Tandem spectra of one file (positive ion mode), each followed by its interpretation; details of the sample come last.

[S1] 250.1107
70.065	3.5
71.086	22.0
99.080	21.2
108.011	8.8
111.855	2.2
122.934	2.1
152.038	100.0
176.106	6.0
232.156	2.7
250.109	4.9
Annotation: Ion formula C10H20NO4S+; adduct and structure open. (p = 0.97). Retention time: 88 s.
Structure candidates for C10H19NO4S [M+H]+, most likely first: 15% C=CN(CCS(=O)(=O)O)C(=O)CCCCC (in silico); 85% not listed
Peak formulas, by exact mass: 71.086 = C5H11+; 99.080 = C6H11O+; 108.011 = C2H6NO2S+; 152.038 = C4H10NO3S+; 250.109 = C10H20NO4S+ (precursor)

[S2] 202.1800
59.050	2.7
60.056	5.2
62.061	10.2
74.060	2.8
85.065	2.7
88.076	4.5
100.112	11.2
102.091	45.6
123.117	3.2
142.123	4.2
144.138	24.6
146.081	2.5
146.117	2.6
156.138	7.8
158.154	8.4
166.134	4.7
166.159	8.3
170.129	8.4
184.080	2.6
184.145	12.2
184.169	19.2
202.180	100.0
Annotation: C11H24NO2+; most likely C11H23NO2 as [M+H]+. No structure assigned. (p = 0.72). Retention time: 91 s.
Structure candidates for C11H23NO2 [M+H]+, most likely first: 33% 4-Hydroxy-1-(2-hydroxyethyl)-2,2,6,6-tetramethylpiperidine, CC1(C)CC(O)CC(C)(C)N1CCO; 13% CCCCCC(O)C=CCNCCO (in silico); 54% not listed
Peak formulas, by exact mass: 59.050 = C3H7O+; 62.061 = C2H8NO+; 74.060 = C3H8NO+; 85.065 = C5H9O+; 88.076 = C4H10NO+; 100.112 = C6H14N+; 102.091 = C5H12NO+; 123.117 = C9H15+; 142.123 = C8H16NO+; 144.138 = C8H18NO+; 146.117 = C7H16NO2+; 156.138 = C9H18NO+; 158.154 = C9H20NO+; 166.159 = C11H20N+; 184.169 = C11H22NO+; 202.180 = C11H24NO2+ (precursor)

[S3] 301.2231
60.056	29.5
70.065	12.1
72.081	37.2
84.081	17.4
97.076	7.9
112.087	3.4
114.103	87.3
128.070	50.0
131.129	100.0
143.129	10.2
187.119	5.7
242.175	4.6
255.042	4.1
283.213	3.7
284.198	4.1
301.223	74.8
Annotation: C14H29N4O3+; most likely C14H28N4O3 as [M+H]+. No structure assigned. (p = 0.96). Retention time: 92 s.
Peak formulas, by exact mass: 70.065 = C4H8N+; 72.081 = C4H10N+; 84.081 = C5H10N+; 97.076 = C5H9N2+; 114.103 = C5H12N3+; 128.070 = C6H10NO2+; 131.129 = C5H15N4+; 143.129 = C6H15N4+; 187.119 = C7H15N4O2+; 242.175 = C13H24NO3+; 301.223 = C14H29N4O3+ (precursor)

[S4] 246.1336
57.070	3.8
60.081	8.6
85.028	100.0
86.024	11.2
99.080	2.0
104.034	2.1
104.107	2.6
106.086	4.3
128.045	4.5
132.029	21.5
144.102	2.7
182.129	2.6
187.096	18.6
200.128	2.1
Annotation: CAR 4:1;O, C11H19NO5, [M+H]+; acylcarnitine by its class-specific fragments. Retention time: 94 s.
Peak formulas, by exact mass: 60.081 = C3H10N+; 85.028 = C4H5O2+; 86.024 = C3H4NO2+; 106.086 = C4H12NO2+; 132.029 = C4H6NO4+; 187.096 = C9H15O4+

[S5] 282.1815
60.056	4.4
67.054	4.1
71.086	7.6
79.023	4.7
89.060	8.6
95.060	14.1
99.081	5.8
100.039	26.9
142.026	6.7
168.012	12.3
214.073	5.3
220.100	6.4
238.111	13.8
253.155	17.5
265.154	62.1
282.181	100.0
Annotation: Ion C14H24N3O3+; neutral C14H23N3O3, RDBE 5; structure open. Retention time: 97 s.
Peak formulas, by exact mass: 67.054 = C5H7+; 71.086 = C5H11+; 95.060 = C5H7N2+; 99.081 = C6H11O+; 100.039 = C4H6NO2+; 253.155 = C13H21N2O3+; 265.154 = C14H21N2O3+; 282.181 = C14H24N3O3+ (precursor)

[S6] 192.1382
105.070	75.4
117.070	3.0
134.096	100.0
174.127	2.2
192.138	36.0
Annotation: C12H18NO+; most likely C12H17NO as [M+H]+. No structure assigned. (p = 0.94). Retention time: 100 s.
Peak formulas, by exact mass: 105.070 = C8H9+; 134.096 = C9H12N+; 192.138 = C12H18NO+ (precursor)

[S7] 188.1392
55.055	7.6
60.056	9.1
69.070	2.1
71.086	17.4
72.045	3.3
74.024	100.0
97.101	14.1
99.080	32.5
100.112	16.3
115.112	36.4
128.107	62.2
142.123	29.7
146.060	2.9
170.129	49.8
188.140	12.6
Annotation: Ion formula C8H18N3O2+; adduct and structure open. This ion alone may not settle the call. (p = 0.93). Retention time: 101 s.
Peak formulas, by exact mass: 55.055 = C4H7+; 71.086 = C5H11+; 74.024 = C2H4NO2+; 97.101 = C7H13+; 99.080 = C6H11O+; 100.112 = C6H14N+; 115.112 = C7H15O+; 128.107 = C7H14NO+; 170.129 = C8H16N3O+; 188.140 = C8H18N3O2+ (precursor)

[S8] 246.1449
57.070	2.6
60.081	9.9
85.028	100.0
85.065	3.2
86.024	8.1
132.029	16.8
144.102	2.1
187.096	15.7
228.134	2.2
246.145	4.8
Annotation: Best ion formula, uncertain: C10H20N3O4+. (p = 0.81). Retention time: 102 s.
Peak formulas, by exact mass: 60.081 = C3H10N+; 85.028 = C4H5O2+; 86.024 = C3H4NO2+; 132.029 = C4H6NO4+; 187.096 = C9H15O4+; 246.145 = C10H20N3O4+ (precursor)

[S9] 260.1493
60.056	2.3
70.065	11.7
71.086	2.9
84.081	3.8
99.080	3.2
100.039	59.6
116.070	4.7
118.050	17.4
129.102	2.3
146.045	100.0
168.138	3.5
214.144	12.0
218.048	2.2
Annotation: C12H22NO5+; most likely C12H21NO5 as [M+H]+. No structure assigned. Likely class: Carboxylic acids and derivatives. (p = 0.97). Retention time: 104 s.
Structure candidates for C12H21NO5 [M+H]+, most likely first: 20% CCCCCC(=O)CC(NC(C)C(=O)O)C(=O)O (in silico); 80% not listed
Peak formulas, by exact mass: 70.065 = C4H8N+; 100.039 = C4H6NO2+; 116.070 = C5H10NO2+; 118.050 = C4H8NO3+; 146.045 = C5H8NO4+; 214.144 = C11H20NO3+

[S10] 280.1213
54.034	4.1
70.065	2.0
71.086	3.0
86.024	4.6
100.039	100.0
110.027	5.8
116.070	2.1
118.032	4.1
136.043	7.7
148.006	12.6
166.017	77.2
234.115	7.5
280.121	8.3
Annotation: C11H22NO5S+; most likely C11H21NO5S as [M+H]+. No structure assigned. Likely class: Carboxylic acids and derivatives. (p = 0.98). Retention time: 104 s.
Peak formulas, by exact mass: 54.034 = C3H4N+; 86.024 = C3H4NO2+; 100.039 = C4H6NO2+; 110.027 = C2H8NO2S+; 118.032 = C4H8NOS+; 136.043 = C4H10NO2S+; 148.006 = C4H6NO3S+; 166.017 = C4H8NO4S+; 234.115 = C10H20NO3S+; 280.121 = C11H22NO5S+ (precursor)

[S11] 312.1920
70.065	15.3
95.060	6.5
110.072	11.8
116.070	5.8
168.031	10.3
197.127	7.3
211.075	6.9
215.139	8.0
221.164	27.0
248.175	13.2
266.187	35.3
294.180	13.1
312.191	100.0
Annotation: C15H26N3O4+; most likely C15H25N3O4 as [M+H]+. No structure assigned. Likely class: Carboxylic acids and derivatives. (p = 0.91). Retention time: 106 s.
Structure candidates for C15H25N3O4 [M+H]+, most likely first: 21% CCCCCC1OC(O)CC1n1cnc(CC(N)C(=O)O)c1; 4% 3-hydroxynonanoyl histidine, CCCCCCC(O)CC(=O)NC(Cc1cnc[nH]1)C(=O)O (in silico); 75% not listed
Peak formulas, by exact mass: 70.065 = C4H8N+; 95.060 = C5H7N2+; 110.072 = C5H8N3+; 116.070 = C5H10NO2+; 215.139 = C10H19N2O3+; 221.164 = C13H21N2O+; 248.175 = C14H22N3O+; 266.187 = C14H24N3O2+; 294.180 = C15H24N3O3+; 312.191 = C15H26N3O4+ (precursor)

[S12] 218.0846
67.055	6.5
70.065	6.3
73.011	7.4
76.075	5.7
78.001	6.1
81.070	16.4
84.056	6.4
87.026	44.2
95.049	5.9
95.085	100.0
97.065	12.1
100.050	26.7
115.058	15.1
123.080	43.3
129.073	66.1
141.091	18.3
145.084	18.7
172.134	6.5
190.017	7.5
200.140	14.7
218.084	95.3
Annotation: Ion formula C9H16NO3S+; adduct and structure open. (p = 0.99). Retention time: 107 s.
Peak formulas, by exact mass: 67.055 = C5H7+; 70.065 = C4H8N+; 73.011 = C3H5S+; 76.075 = C3H10NO+; 78.001 = CH4NOS+; 81.070 = C6H9+; 87.026 = C4H7S+; 95.049 = C6H7O+; 95.085 = C7H11+; 97.065 = C6H9O+; 115.058 = C6H11S+; 123.080 = C8H11O+; 129.073 = C7H13S+; 141.091 = C8H13O2+; 218.084 = C9H16NO3S+ (precursor)

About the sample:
Source given for the study: environmental samples
MS platform: Q Exactive
This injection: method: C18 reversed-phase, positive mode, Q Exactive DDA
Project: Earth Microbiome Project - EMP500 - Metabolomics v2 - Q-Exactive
